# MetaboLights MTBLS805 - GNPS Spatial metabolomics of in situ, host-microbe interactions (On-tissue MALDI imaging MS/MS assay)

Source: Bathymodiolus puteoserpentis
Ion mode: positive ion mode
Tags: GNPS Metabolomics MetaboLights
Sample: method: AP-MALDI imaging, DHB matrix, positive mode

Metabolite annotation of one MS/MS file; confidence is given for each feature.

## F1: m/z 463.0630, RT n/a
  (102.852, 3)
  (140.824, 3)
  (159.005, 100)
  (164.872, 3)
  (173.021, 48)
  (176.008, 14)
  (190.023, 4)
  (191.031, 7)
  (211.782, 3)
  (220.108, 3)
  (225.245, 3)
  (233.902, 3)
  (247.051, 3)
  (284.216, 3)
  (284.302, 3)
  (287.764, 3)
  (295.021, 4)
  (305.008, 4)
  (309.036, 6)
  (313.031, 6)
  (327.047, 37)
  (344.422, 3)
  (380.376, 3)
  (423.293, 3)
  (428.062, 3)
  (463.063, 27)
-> C22H16NaO10+; most likely C22H16O10 as [M+Na]+. No structure assigned. Likely class: Depsides and depsidones.
Peaks:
  159.005 C7H4NaO3+
  173.021 C8H6NaO3+
  176.008 C7H5NaO4+•
  191.031 C8H8NaO4+
  309.036 C15H10NaO6+
  313.031 C14H10NaO7+
  327.047 C15H12NaO7+
  463.063 precursor

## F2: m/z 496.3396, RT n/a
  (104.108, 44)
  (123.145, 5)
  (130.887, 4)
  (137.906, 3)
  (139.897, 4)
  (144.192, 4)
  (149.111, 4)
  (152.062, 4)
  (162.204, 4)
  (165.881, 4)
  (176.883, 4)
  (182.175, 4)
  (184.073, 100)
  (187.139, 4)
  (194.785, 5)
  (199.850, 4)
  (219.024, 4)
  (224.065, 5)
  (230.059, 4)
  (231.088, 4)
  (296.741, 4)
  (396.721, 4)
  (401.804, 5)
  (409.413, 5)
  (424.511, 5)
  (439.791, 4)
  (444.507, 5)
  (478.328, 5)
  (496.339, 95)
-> Lipid: LPC 16:0 (C24H50NO7P, [M+H]+). The spectrum gives chain length, not branching or attachment site.
Peaks:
  104.108 C5H14NO+
  184.073 C5H15NO4P+
  478.328 C24H49NO6P+
  496.339 precursor

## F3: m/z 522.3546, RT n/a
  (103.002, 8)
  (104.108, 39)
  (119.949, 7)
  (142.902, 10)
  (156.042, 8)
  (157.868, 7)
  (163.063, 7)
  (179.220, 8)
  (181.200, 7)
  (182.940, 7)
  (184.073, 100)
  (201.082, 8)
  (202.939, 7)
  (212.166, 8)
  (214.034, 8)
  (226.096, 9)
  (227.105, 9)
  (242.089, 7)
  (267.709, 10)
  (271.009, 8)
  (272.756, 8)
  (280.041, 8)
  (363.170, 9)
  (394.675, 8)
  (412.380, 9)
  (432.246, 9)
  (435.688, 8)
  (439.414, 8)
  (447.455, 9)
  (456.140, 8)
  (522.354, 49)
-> Lipid: LPC 18:1 (C26H52NO7P, [M+H]+).
Peaks:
  103.002 C3H3O4+
  104.108 C5H14NO+
  156.042 C3H11NO4P+
  184.073 C5H15NO4P+
  227.105 C8H20O5P+
  522.354 precursor

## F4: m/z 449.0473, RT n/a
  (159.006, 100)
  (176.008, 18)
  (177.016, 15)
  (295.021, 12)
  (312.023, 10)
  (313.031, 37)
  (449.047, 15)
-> C21H14NaO10+; most likely C21H14O10 as [M+Na]+. No structure assigned. Likely class: Depsides and depsidones.
Peaks:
  159.006 C7H4NaO3+
  176.008 C7H5NaO4+•
  177.016 C7H6NaO4+
  295.021 C14H8NaO6+
  312.023 C14H9NaO7+•
  313.031 C14H10NaO7+
  449.047 precursor

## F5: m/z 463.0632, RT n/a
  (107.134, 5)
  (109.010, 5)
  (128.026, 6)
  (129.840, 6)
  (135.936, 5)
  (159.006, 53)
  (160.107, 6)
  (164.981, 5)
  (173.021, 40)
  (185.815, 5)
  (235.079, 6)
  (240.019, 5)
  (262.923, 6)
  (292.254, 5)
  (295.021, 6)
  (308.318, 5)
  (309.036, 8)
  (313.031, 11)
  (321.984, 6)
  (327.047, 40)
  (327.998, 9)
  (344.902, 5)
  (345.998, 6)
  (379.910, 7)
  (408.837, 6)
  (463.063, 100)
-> C22H16NaO10+; most likely C22H16O10 as [M+Na]+. No structure assigned. Likely class: Depsides and depsidones.
Peaks:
  159.006 C7H4NaO3+
  173.021 C8H6NaO3+
  295.021 C14H8NaO6+
  309.036 C15H10NaO6+
  313.031 C14H10NaO7+
  327.047 C15H12NaO7+
  463.063 precursor

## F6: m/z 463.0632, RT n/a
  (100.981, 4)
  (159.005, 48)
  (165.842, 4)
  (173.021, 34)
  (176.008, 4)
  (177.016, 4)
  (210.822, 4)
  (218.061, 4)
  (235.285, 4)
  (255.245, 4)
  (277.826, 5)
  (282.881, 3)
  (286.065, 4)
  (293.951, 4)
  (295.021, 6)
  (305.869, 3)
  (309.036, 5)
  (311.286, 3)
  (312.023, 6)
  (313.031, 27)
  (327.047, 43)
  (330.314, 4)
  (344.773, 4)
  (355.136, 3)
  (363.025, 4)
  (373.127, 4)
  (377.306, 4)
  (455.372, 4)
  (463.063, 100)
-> C22H16NaO10+; most likely C22H16O10 as [M+Na]+. No structure assigned. Likely class: Depsides and depsidones.
Peaks:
  159.005 C7H4NaO3+
  173.021 C8H6NaO3+
  177.016 C7H6NaO4+
  295.021 C14H8NaO6+
  309.036 C15H10NaO6+
  312.023 C14H9NaO7+•
  313.031 C14H10NaO7+
  327.047 C15H12NaO7+
  463.063 precursor

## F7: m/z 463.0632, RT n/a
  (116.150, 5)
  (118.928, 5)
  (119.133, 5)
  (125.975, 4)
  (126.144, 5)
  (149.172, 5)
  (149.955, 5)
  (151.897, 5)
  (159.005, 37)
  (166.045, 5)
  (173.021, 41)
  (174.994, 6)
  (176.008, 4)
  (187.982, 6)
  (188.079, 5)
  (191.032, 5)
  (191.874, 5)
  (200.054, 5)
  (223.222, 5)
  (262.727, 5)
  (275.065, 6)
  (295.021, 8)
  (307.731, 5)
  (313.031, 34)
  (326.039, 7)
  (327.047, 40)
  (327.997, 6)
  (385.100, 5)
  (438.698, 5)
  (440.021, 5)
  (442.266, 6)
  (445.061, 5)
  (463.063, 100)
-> C22H16NaO10+; most likely C22H16O10 as [M+Na]+. No structure assigned. Likely class: Depsides and depsidones.
Peaks:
  159.005 C7H4NaO3+
  173.021 C8H6NaO3+
  176.008 C7H5NaO4+•
  191.032 C8H8NaO4+
  295.021 C14H8NaO6+
  313.031 C14H10NaO7+
  326.039 C15H11NaO7+•
  327.047 C15H12NaO7+
  463.063 precursor

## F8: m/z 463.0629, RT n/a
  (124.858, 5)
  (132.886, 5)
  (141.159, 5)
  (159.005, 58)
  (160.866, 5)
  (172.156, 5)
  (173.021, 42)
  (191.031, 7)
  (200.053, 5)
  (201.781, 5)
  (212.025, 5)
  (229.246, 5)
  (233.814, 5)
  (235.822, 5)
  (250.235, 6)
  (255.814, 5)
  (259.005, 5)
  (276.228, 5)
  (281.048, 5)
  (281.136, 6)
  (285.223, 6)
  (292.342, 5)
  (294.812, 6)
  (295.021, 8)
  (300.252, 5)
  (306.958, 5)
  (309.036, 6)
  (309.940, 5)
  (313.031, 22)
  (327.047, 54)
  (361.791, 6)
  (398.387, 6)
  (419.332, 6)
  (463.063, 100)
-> C22H16NaO10+; most likely C22H16O10 as [M+Na]+. No structure assigned. Likely class: Depsides and depsidones.
Peaks:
  159.005 C7H4NaO3+
  173.021 C8H6NaO3+
  191.031 C8H8NaO4+
  259.005 C7H8NaO9+
  295.021 C14H8NaO6+
  309.036 C15H10NaO6+
  313.031 C14H10NaO7+
  327.047 C15H12NaO7+
  463.063 precursor

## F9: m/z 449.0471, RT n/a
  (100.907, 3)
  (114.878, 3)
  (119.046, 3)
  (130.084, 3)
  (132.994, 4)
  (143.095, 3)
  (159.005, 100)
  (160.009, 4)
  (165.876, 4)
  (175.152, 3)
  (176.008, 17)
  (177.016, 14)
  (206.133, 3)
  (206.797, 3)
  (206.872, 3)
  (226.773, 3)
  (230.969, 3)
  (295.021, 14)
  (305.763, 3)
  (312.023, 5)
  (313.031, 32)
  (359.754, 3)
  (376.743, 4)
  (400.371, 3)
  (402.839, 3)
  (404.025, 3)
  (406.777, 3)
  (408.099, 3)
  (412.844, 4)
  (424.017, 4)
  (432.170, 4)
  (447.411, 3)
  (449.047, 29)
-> C21H14NaO10+; most likely C21H14O10 as [M+Na]+. No structure assigned. Likely class: Depsides and depsidones.
Peaks:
  159.005 C7H4NaO3+
  176.008 C7H5NaO4+•
  177.016 C7H6NaO4+
  295.021 C14H8NaO6+
  313.031 C14H10NaO7+
  449.047 precursor

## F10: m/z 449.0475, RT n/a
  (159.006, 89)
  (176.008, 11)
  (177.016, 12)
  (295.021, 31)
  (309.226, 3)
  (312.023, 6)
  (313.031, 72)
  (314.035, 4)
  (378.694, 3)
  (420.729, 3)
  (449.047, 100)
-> C21H14NaO10+; most likely C21H14O10 as [M+Na]+. No structure assigned. Likely class: Depsides and depsidones.
Peaks:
  159.006 C7H4NaO3+
  176.008 C7H5NaO4+•
  177.016 C7H6NaO4+
  295.021 C14H8NaO6+
  313.031 C14H10NaO7+
  449.047 precursor

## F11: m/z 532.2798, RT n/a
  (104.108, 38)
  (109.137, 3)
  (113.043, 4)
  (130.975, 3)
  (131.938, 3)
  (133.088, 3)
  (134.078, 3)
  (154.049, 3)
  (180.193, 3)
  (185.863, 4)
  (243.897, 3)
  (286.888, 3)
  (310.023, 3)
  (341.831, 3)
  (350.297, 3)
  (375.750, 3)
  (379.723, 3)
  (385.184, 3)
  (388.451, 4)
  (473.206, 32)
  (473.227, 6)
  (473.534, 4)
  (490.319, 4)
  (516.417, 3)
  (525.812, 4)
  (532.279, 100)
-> No annotation.

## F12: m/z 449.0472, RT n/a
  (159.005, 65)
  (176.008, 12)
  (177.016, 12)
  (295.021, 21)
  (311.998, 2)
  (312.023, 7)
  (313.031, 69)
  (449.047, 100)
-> C21H14NaO10+; most likely C21H14O10 as [M+Na]+. No structure assigned. Likely class: Depsides and depsidones.
Peaks:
  159.005 C7H4NaO3+
  176.008 C7H5NaO4+•
  177.016 C7H6NaO4+
  295.021 C14H8NaO6+
  313.031 C14H10NaO7+
  449.047 precursor

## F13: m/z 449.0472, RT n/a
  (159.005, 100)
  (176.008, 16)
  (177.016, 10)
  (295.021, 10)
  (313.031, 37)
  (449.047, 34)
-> C21H14NaO10+; most likely C21H14O10 as [M+Na]+. No structure assigned. Likely class: Depsides and depsidones.
Peaks:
  159.005 C7H4NaO3+
  176.008 C7H5NaO4+•
  177.016 C7H6NaO4+
  295.021 C14H8NaO6+
  313.031 C14H10NaO7+
  449.047 precursor

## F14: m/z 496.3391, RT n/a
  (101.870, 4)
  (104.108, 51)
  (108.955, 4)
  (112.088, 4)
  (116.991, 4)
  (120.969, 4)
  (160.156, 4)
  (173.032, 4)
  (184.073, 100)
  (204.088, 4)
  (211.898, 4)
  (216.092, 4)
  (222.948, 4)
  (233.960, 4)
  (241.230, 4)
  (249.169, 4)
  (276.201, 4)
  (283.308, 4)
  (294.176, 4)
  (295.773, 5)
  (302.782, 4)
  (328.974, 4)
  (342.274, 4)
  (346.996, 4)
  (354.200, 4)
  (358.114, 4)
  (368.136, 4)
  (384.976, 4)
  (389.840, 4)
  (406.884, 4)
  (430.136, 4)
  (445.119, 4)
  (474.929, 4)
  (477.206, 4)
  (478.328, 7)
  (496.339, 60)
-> LPC 16:0, C24H50NO7P, [M+H]+; lysophosphatidylcholine by its class-specific fragments.
Peaks:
  104.108 C5H14NO+
  184.073 C5H15NO4P+
  496.339 precursor

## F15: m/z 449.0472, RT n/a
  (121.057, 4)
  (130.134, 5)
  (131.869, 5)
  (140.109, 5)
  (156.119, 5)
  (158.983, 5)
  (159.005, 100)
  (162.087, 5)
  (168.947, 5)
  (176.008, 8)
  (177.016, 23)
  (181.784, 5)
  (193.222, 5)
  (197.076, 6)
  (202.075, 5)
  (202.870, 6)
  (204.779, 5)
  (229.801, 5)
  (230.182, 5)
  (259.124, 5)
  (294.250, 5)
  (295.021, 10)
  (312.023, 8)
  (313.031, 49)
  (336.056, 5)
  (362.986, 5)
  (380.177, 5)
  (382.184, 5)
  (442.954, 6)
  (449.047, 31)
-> C21H14NaO10+; most likely C21H14O10 as [M+Na]+. No structure assigned. Likely class: Depsides and depsidones.
Peaks:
  159.005 C7H4NaO3+
  177.016 C7H6NaO4+
  295.021 C14H8NaO6+
  313.031 C14H10NaO7+
  449.047 precursor

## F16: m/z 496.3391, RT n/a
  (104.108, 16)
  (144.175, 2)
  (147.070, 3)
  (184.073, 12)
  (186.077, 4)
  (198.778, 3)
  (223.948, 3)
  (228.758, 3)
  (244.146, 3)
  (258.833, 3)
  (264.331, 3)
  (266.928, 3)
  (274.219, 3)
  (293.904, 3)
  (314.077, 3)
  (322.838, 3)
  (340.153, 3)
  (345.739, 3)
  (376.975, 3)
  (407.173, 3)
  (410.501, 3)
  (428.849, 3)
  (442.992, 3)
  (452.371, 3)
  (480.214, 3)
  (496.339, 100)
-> Level 3: LPC 16:0 | C24H50NO7P | [M+H]+.
Peaks:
  104.108 C5H14NO+
  144.175 C9H22N+
  184.073 C5H15NO4P+
  340.153 C13H27NO7P+
  496.339 precursor

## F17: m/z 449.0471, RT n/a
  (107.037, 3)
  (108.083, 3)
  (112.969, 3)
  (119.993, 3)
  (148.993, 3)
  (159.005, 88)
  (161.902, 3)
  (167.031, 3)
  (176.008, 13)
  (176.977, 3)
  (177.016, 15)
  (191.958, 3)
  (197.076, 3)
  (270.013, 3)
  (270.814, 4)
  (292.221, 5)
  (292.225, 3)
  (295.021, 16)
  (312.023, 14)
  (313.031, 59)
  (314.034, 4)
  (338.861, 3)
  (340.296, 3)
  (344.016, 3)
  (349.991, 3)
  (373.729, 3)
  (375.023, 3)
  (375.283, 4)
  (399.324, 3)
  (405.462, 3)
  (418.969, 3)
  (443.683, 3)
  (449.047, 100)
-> C21H14NaO10+; most likely C21H14O10 as [M+Na]+. No structure assigned. Likely class: Depsides and depsidones.
Peaks:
  159.005 C7H4NaO3+
  176.008 C7H5NaO4+•
  177.016 C7H6NaO4+
  295.021 C14H8NaO6+
  312.023 C14H9NaO7+•
  313.031 C14H10NaO7+
  449.047 precursor

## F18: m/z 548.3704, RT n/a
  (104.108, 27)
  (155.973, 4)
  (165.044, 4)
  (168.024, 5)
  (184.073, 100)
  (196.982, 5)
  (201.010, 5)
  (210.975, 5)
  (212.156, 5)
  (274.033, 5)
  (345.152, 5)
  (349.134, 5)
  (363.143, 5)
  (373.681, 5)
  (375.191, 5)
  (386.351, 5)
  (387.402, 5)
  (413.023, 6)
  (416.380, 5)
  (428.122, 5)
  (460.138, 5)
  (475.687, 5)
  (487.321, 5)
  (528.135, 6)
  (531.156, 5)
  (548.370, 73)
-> Fragments are those of a lysophosphatidylcholine. Mass fits LPC 20:2, C28H54NO7P, as [M+H]+.
Peaks:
  104.108 C5H14NO+
  184.073 C5H15NO4P+
  548.370 precursor
